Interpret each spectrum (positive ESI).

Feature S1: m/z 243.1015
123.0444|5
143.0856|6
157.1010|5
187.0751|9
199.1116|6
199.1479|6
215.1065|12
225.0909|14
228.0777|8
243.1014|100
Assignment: Ion formula C15H15O3+; adduct and structure open. Observed at 6.3 min.
Fragment ions: 243.1014 = precursor; 228.0777 = C14H12O3+•; 225.0909 = C15H13O2+ (loss of H2O); 215.1065 = C14H15O2+ (loss of CO); 199.1116 = C14H15O+ (loss of CO2); 187.0751 = C12H11O2+ (loss of C3H4O); 157.1010 = C12H13+ (loss of C3H2O3); 143.0856 = C11H11+; 123.0444 = C7H7O2+

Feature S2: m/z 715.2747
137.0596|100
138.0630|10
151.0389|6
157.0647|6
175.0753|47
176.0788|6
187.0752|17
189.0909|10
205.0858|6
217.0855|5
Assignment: Ion formula C40H43O12+; adduct and structure open. Observed at 6.4 min.
Fragment ions: 217.0855 = C13H13O3+; 205.0858 = C12H13O3+; 189.0909 = C12H13O2+; 187.0752 = C12H11O2+; 175.0753 = C11H11O2+; 157.0647 = C11H9O+; 151.0389 = C8H7O3+; 137.0596 = C8H9O2+

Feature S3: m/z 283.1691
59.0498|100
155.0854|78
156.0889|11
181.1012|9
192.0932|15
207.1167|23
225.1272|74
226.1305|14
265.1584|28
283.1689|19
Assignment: Ion formula C19H23O2+; adduct and structure open. Observed at 6.4 min.
Fragment ions: 283.1689 = precursor; 265.1584 = C19H21O+ (loss of H2O); 225.1272 = C16H17O+ (loss of C3H6O); 207.1167 = C16H15+ (loss of C3H8O2); 192.0932 = C15H12+•; 181.1012 = C14H13+; 155.0854 = C12H11+; 59.0498 = C3H7O+

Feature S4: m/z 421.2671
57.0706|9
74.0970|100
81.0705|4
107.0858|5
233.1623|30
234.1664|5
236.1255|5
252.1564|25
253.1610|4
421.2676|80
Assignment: Unassigned. Observed at 6.3 min.

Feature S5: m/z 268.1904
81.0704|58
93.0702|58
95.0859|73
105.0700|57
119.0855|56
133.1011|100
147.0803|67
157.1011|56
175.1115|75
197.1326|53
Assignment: Likely formula C15H22O3 ([M+NH4]+, ion C15H26NO3+). Observed at 6.5 min.
Fragment ions: 197.1326 = C15H17+ (loss of H9NO3); 175.1115 = C12H15O+ (loss of C3H11NO2); 157.1011 = C12H13+; 119.0855 = C9H11+; 105.0700 = C8H9+; 95.0859 = C7H11+; 93.0702 = C7H9+; 81.0704 = C6H9+

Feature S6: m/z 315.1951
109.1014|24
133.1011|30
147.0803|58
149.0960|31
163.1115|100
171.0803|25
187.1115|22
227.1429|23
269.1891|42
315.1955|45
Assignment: Ion formula C20H27O3+; adduct and structure open. Observed at 6.4 min.
Candidates for C20H26O3 [M+H]+, with the chance of each: CC(C)c1ccc2c(c1)C(=O)CC1C(C)(C(=O)O)CCCC21C, p=0.06; 12-Oxograndiflorenic acid, C=C1CC23CCC4C(C)(C(=O)O)CCCC4(C)C2=CC(=O)C1C3, p=0.04; none of these, p=0.90
Fragment ions: 315.1955 = precursor; 227.1429 = C16H19O+ (loss of C4H8O2); 187.1115 = C13H15O+; 171.0803 = C12H11O+; 163.1115 = C11H15O+; 109.1014 = C8H13+

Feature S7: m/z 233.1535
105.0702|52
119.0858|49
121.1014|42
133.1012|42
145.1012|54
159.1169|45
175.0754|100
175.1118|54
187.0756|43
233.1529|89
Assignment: Ion formula C15H21O2+; adduct and structure open. Observed at 6.3 min.
Fragment ions: 233.1529 = precursor; 175.1118 = C12H15O+ (loss of C3H6O); 175.0754 = C11H11O2+ (loss of C4H10); 119.0858 = C9H11+; 105.0702 = C8H9+

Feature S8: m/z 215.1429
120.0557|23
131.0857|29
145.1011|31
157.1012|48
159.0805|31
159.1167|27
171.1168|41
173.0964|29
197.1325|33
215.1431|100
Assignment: Ion formula C15H19O+; adduct and structure open. Observed at 6.5 min.
Fragment ions: 215.1431 = precursor; 197.1325 = C15H17+ (loss of H2O); 173.0964 = C12H13O+ (loss of C3H6); 171.1168 = C13H15+ (loss of C2H4O); 159.0805 = C11H11O+ (loss of C4H8); 157.1012 = C12H13+ (loss of C3H6O)

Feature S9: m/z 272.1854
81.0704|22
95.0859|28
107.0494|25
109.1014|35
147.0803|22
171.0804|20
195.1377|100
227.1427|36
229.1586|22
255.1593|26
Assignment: Likely formula C14H22O4 ([M+NH4]+, ion C14H26NO4+). Observed at 6.3 min.
Fragment ions: 255.1593 = C14H23O4+ (loss of NH3); 195.1377 = C12H19O2+ (loss of C2H7NO2); 109.1014 = C8H13+; 107.0494 = C7H7O+; 95.0859 = C7H11+; 81.0704 = C6H9+

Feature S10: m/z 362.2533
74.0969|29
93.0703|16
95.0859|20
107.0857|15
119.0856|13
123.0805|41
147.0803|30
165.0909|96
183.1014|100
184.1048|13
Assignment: Ion formula C18H36NO6+; adduct and structure open. Observed at 6.4 min.
Fragment ions: 183.1014 = C10H15O3+; 165.0909 = C10H13O2+; 119.0856 = C9H11+; 107.0857 = C8H11+; 95.0859 = C7H11+; 93.0703 = C7H9+

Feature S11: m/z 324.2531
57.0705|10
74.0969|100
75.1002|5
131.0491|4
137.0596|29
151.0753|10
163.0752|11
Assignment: Ion formula C19H34NO3+; adduct and structure open. Observed at 6.4 min.
Fragment ions: 163.0752 = C10H11O2+; 151.0753 = C9H11O2+; 137.0596 = C8H9O2+; 131.0491 = C9H7O+; 57.0705 = C4H9+

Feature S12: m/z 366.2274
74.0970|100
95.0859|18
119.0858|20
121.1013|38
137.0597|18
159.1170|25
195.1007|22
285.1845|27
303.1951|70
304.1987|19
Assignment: Ion formula C20H32NO5+; adduct and structure open. Observed at 6.4 min.
Fragment ions: 137.0597 = C8H9O2+; 119.0858 = C9H11+; 95.0859 = C7H11+

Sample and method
Source given for the study: environmental samples
Instrument: Q Exactive HF
Preparation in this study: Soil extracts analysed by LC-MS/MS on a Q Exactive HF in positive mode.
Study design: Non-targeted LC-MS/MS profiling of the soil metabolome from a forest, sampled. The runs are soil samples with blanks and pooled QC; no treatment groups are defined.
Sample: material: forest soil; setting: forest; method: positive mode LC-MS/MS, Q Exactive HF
Data set: Tuebingen Forest Soil Meta-Metabolome
